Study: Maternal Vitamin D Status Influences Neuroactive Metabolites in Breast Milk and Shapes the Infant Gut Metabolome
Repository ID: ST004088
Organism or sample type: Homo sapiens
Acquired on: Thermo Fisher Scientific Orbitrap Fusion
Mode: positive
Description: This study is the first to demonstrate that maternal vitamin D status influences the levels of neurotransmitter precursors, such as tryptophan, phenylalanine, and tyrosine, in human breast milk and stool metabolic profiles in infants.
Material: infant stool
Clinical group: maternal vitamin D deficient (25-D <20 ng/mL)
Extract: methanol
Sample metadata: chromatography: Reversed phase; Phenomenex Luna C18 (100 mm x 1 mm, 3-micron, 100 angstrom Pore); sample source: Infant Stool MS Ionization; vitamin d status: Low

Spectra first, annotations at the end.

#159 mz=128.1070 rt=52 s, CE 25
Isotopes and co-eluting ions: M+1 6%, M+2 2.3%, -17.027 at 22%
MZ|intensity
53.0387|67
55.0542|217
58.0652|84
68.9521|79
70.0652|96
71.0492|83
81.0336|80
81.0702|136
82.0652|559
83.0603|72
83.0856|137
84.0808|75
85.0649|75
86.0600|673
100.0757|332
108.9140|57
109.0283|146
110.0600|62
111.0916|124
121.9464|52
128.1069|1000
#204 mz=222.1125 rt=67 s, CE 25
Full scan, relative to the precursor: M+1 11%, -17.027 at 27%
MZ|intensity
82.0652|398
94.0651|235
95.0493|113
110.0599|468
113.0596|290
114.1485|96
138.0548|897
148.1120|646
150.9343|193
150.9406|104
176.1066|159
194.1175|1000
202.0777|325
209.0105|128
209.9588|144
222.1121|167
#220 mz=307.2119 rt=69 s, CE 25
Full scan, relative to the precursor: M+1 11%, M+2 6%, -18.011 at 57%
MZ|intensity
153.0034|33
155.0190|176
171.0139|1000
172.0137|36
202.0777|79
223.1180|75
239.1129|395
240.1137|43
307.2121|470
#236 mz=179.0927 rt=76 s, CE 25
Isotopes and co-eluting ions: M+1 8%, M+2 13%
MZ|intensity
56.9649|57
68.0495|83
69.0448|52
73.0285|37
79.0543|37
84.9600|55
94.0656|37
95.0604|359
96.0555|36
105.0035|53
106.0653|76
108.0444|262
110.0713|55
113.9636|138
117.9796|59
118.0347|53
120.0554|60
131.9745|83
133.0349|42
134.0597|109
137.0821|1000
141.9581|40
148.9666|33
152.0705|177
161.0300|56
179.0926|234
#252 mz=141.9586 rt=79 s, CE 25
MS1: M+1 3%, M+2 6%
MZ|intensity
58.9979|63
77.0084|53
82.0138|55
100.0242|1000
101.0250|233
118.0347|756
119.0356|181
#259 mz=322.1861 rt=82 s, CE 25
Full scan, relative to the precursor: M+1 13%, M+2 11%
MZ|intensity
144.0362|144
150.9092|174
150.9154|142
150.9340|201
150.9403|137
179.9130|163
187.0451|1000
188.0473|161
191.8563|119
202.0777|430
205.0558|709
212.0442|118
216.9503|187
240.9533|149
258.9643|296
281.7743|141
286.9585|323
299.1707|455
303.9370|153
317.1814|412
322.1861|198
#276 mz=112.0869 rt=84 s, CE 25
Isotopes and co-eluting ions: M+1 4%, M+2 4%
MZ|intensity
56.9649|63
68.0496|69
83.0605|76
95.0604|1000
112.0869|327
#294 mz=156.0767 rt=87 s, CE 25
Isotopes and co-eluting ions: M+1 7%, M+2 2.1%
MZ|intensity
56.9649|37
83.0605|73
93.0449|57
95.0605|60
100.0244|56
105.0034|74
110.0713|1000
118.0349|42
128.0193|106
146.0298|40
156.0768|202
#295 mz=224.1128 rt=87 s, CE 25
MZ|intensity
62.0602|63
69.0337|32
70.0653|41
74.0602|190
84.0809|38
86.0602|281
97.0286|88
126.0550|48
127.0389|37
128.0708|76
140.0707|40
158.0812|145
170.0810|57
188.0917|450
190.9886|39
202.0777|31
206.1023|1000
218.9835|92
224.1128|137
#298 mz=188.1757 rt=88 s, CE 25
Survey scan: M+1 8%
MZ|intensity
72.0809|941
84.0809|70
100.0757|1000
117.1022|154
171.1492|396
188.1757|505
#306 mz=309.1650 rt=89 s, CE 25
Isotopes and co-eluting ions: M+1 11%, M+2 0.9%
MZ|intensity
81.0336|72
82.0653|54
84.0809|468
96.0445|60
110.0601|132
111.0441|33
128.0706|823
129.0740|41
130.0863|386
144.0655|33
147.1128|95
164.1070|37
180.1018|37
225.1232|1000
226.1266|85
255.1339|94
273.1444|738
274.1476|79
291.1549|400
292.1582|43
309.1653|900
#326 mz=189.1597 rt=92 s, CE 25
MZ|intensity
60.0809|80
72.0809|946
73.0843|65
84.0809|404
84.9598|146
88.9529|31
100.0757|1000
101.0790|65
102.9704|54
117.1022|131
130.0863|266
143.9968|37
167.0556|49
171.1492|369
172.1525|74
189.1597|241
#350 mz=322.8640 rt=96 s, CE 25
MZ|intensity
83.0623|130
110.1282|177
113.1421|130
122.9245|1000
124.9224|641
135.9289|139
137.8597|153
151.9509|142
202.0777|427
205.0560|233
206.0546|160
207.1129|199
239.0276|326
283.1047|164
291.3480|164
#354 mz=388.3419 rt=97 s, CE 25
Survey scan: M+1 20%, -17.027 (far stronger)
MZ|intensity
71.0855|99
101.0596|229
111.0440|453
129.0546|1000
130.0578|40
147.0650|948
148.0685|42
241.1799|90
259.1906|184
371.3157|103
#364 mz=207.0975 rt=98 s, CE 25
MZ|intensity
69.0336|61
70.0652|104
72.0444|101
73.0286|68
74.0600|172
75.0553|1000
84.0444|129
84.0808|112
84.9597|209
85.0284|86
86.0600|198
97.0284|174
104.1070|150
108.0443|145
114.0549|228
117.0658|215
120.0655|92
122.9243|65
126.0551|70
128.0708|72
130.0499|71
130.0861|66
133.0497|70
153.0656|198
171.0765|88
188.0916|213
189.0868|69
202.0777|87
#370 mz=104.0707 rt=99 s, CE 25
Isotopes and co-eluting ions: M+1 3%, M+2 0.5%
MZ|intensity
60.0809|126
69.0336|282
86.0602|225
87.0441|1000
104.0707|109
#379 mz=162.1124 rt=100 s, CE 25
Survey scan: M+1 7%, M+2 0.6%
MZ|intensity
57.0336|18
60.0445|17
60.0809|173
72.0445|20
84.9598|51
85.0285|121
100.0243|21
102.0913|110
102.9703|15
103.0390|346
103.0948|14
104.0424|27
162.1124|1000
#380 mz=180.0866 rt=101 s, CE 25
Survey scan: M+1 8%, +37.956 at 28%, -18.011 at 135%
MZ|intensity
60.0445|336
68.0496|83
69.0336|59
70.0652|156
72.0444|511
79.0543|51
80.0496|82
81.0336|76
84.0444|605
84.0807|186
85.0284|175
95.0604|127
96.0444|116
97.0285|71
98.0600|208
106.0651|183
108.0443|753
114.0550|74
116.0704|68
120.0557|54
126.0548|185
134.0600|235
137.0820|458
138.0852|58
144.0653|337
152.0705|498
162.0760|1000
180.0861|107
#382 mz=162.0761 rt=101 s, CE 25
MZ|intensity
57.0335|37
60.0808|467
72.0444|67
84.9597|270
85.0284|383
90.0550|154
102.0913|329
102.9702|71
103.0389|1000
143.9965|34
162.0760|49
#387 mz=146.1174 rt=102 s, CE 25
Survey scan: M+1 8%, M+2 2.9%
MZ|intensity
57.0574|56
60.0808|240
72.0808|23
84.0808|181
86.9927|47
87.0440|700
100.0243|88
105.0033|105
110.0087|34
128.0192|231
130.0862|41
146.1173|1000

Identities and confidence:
159 (128.1070): Composition C7H14NO+; not identified further. Confidence 0.97.
Peak assignments: 53.0387 = C4H5+ | 55.0542 = C4H7+ | 58.0652 = C3H8N+ | 70.0652 = C4H8N+ | 71.0492 = C4H7O+ | 81.0702 = C6H9+ | 82.0652 = C5H8N+ | 83.0856 = C6H11+ | 84.0808 = C5H10N+ | 85.0649 = C5H9O+ | 86.0600 = C4H8NO+ | 100.0757 = C5H10NO+ | 128.1069 = precursor
204 (222.1125): C12H16NO3+; most likely C12H15NO3 as [M+H]+. No structure assigned.
Possible structures for C12H15NO3 [M+H]+ (probability): CCC(C)C1C(=O)OCc2ccc(C=O)n21, p=0.24 | Cc1ccc(C=O)n1C1C(=O)OC(C)C1C (in silico), p=0.03 | other, p=0.73
Peak assignments: 82.0652 = C5H8N+ | 94.0651 = C6H8N+ | 95.0493 = C6H7O+ | 110.0599 = C6H8NO+ | 113.0596 = C6H9O2+ | 138.0548 = C7H8NO2+ | 148.1120 = C10H14N+ | 176.1066 = C11H14NO+ | 194.1175 = C11H16NO2+ | 222.1121 = precursor
220 (307.2119): Unassigned.
236 (179.0927): Composition C8H11N4O+; not identified further. Confidence 0.95.
Peak assignments: 68.0495 = C4H6N+ | 69.0448 = C3H5N2+ | 95.0604 = C5H7N2+ | 106.0653 = C7H8N+ | 108.0444 = C6H6NO+ | 110.0713 = C5H8N3+ | 120.0554 = C6H6N3+ | 137.0821 = C6H9N4+ | 179.0926 = precursor
252 (141.9586): No confident match or formula.
259 (322.1861): No confident match or formula.
276 (112.0869): [M+H]+ of C5H9N3: Histamine, NCCc1c[nH]cn1. Class: Organonitrogen compounds.
Possible structures for C5H9N3 [M+H]+ (probability): Histamine, NCCc1c[nH]cn1, p=0.97 | other, p=0.03
Peak assignments: 68.0496 = C4H6N+ | 83.0605 = C4H7N2+ | 95.0604 = C5H7N2+ | 112.0869 = precursor
294 (156.0767): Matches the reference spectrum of histidine. Formula C6H9N3O2, ion [M+H]+, structure NC(Cc1cnc[nH]1)C(=O)O. Class: Carboxylic acids and derivatives.
Peak assignments: 83.0605 = C4H7N2+ (*Cc1cnc[nH]1) | 93.0449 = C5H5N2+ | 95.0605 = C5H7N2+ | 110.0713 = C5H8N3+ histidine immonium | 156.0768 = precursor
295 (224.1128): C8H18NO6+; most likely C8H17NO6 as [M+H]+. No structure assigned. Class: Organooxygen compounds. Confidence 0.97.
Possible structures for C8H17NO6 [M+H]+ (probability): O=CC(NCCO)C(O)C(O)C(O)CO (in silico), p=0.12 | 3-(2-hydroxyethylamino)-6-(hydroxymethyl)oxane-2,4,5-triol, OCCNC1C(O)OC(CO)C(O)C1O, p=0.07 | OCCNCC1OC(O)(CO)C(O)C1O, p=0.04 | other, p=0.77
Peak assignments: 62.0602 = C2H8NO+ | 70.0653 = C4H8N+ | 74.0602 = C3H8NO+ | 86.0602 = C4H8NO+ | 97.0286 = C5H5O2+ | 126.0550 = C6H8NO2+ | 128.0708 = C6H10NO2+ | 158.0812 = C7H12NO3+ | 170.0810 = C8H12NO3+ | 188.0917 = C8H14NO4+ | 206.1023 = C8H16NO5+ | 224.1128 = precursor
298 (188.1757): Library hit: N1-Acetylspermidine; C9H21N3O; [M+H]+; CC(=O)NCCCNCCCCN. Compound class: Organic acids and derivatives / Carboximidic acids and derivatives.
Peak assignments: 72.0809 = C4H10N+ (*CCCCN) | 84.0809 = C5H10N+ | 100.0757 = C5H10NO+ (*CCCNC(C)=O) | 117.1022 = C5H13N2O+ (*NCCCNC(C)=O) | 171.1492 = C9H19N2O+ | 188.1757 = precursor
306 (309.1650): Neutral formula C12H24N2O7 ([M+H]+); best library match fructosyl-lysine, SMILES C(O)(C(O)CO)C(O)C(=O)CNCCCCC(N)C(=O)O. Compound class: Organic acids and derivatives / Carboxylic acids and derivatives.
Peak assignments: 81.0336 = C5H5O+ | 82.0653 = C5H8N+ | 84.0809 = C5H10N+ | 96.0445 = C5H6NO+ | 110.0601 = C6H8NO+ | 111.0441 = C6H7O2+ | 128.0706 = C6H10NO2+ | 130.0863 = C6H12NO2+ (*CCCCC(N)C(=O)O) | 144.0655 = C6H10NO3+ | 147.1128 = C6H15N2O2+ (*NCCCCC(N)C(=O)O) | 164.1070 = C10H14NO+ | 180.1018 = C10H14NO2+ | 225.1232 = C11H17N2O3+ | 255.1339 = C12H19N2O4+ | 273.1444 = C12H21N2O5+ | 291.1549 = C12H23N2O6+ | 309.1653 = precursor
326 (189.1597): Composition C9H21N2O2+; not identified further. Confidence 1.00.
Peak assignments: 60.0809 = C3H10N+ | 72.0809 = C4H10N+ | 84.0809 = C5H10N+ | 100.0757 = C5H10NO+ | 117.1022 = C5H13N2O+ | 130.0863 = C6H12NO2+ | 171.1492 = C9H19N2O+ | 189.1597 = precursor
350 (322.8640): Unassigned.
354 (388.3419): Di(2-ethylhexyl) adipate, CCCCC(CC)COC(=O)CCCCC(=O)OCC(CC)CCCC or a close isomer (C22H42O4, [M+NH4]+). Class: Fatty Acyls. Confidence 0.93.
Possible structures for C22H42O4 [M+NH4]+ (probability): Di(2-ethylhexyl) adipate, CCCCC(CC)COC(=O)CCCCC(=O)OCC(CC)CCCC, p=0.46 | other, p=0.54
Peak assignments: 71.0855 = C5H11+ | 101.0596 = C5H9O2+ | 111.0440 = C6H7O2+ | 129.0546 = C6H9O3+ | 147.0650 = C6H11O4+ | 259.1906 = C14H27O4+ | 371.3157 = C22H43O4+
364 (207.0975): C7H15N2O5+; most likely C7H14N2O5 as [M+H]+. No structure assigned.
Possible structures for C7H14N2O5 [M+H]+ (probability): NCC(=O)NC1OC(CO)C(O)C1O, p=0.17 | NCC(=O)NC1OCC(O)C(O)C1O (in silico), p=0.07 | NC(=O)CNC1OC(CO)C(O)C1O, p=0.03 | 1-[3,4-dihydroxy-5-(hydroxymethyl)oxolan-2-yl]-3-methylurea, CNC(=O)NC1OC(CO)C(O)C1O, p=0.03 | other, p=0.70
Peak assignments: 69.0336 = C4H5O+ | 70.0652 = C4H8N+ | 72.0444 = C3H6NO+ | 73.0286 = C3H5O2+ | 74.0600 = C3H8NO+ | 75.0553 = C2H7N2O+ | 84.0444 = C4H6NO+ | 84.0808 = C5H10N+ | 85.0284 = C4H5O2+ | 86.0600 = C4H8NO+ | 97.0284 = C5H5O2+ | 104.1070 = C5H14NO+ | 108.0443 = C6H6NO+ | 114.0549 = C5H8NO2+ | 117.0658 = C4H9N2O2+ | 120.0655 = C4H10NO3+ | 126.0551 = C6H8NO2+ | 128.0708 = C6H10NO2+ | 130.0499 = C5H8NO3+ | 130.0861 = C6H12NO2+ | 133.0497 = C5H9O4+ | 153.0656 = C7H9N2O2+ | 171.0765 = C7H11N2O3+ | 189.0868 = C7H13N2O4+
370 (104.0707): C4H10NO2+; most likely C4H9NO2 as [M+H]+. No structure assigned. Confidence 0.95.
Possible structures for C4H9NO2 [M+H]+ (probability): gamma-Aminobutyric acid, NCCCC(=O)O, p=0.37 | other, p=0.63
Peak assignments: 60.0809 = C3H10N+ | 69.0336 = C4H5O+ | 86.0602 = C4H8NO+ | 87.0441 = C4H7O2+ | 104.0707 = precursor
379 (162.1124): Composition C7H16NO3+; not identified further. Class: Organonitrogen compounds.
Peak assignments: 57.0336 = C3H5O+ | 60.0445 = C2H6NO+ | 60.0809 = C3H10N+ | 72.0445 = C3H6NO+ | 85.0285 = C4H5O2+ | 102.0913 = C5H12NO+ | 103.0390 = C4H7O3+ | 162.1124 = precursor
380 (180.0866): C6H14NO5+; most likely C6H13NO5 as [M+H]+. No structure assigned. Confidence 0.98.
Possible structures for C6H13NO5 [M+H]+ (probability): 5-[(1S)-1,2-dihydroxyethyl]pyrrolidine-2,3,4-triol, OCC(O)C1NC(O)C(O)C1O, p=0.04 | Glucosamine, NC1C(O)OC(CO)C(O)C1O, p=0.04 | Nojirimycin, OCC1NC(O)C(O)C(O)C1O, p=0.04 | 2-amino-3,4,5,6-tetrahydroxyhexanal, NC(C=O)C(O)C(O)C(O)CO, p=0.03 | other, p=0.85
Peak assignments: 60.0445 = C2H6NO+ | 68.0496 = C4H6N+ | 69.0336 = C4H5O+ | 70.0652 = C4H8N+ | 72.0444 = C3H6NO+ | 80.0496 = C5H6N+ | 81.0336 = C5H5O+ | 84.0444 = C4H6NO+ | 84.0807 = C5H10N+ | 85.0284 = C4H5O2+ | 96.0444 = C5H6NO+ | 97.0285 = C5H5O2+ | 98.0600 = C5H8NO+ | 108.0443 = C6H6NO+ | 114.0550 = C5H8NO2+ | 116.0704 = C5H10NO2+ | 126.0548 = C6H8NO2+ | 144.0653 = C6H10NO3+ | 162.0760 = C6H12NO4+ | 180.0861 = precursor
382 (162.0761): Composition C6H12NO4+; not identified further.
Possible structures for C6H11NO4 [M+H]+ (probability): 3-aminoadipic acid, NC(CCC(=O)O)CC(=O)O, p=0.05 | Aminoadipate, NC(CCCC(=O)O)C(=O)O, p=0.04 | 6-amino-4-hydroxy-6-oxohexanoic acid, NC(=O)CC(O)CCC(=O)O, p=0.04 | other, p=0.87
Peak assignments: 60.0808 = C3H10N+ | 72.0444 = C3H6NO+ | 85.0284 = C4H5O2+ | 90.0550 = C3H8NO2+ | 103.0389 = C4H7O3+ | 162.0760 = precursor
387 (146.1174): Composition C7H16NO2+; not identified further.
Possible structures for C7H16NO2 [M]+ (probability): Acetylcholine, CC(=O)OCC[N+](C)(C)C, p=0.35 | 1-acetyloxyethyl(trimethyl)azanium, CC(=O)OC(C)[N+](C)(C)C, p=0.03 | 2-formyloxypropyl(trimethyl)azanium, CC(C[N+](C)(C)C)OC=O, p=0.03 | Deoxycarnitine, C[N+](C)(C)CCCC(=O)O, p=0.03 | other, p=0.56
Peak assignments: 60.0808 = C3H10N+ | 84.0808 = C5H10N+ | 87.0440 = C4H7O2+ | 130.0862 = C6H12NO2+ | 146.1173 = precursor
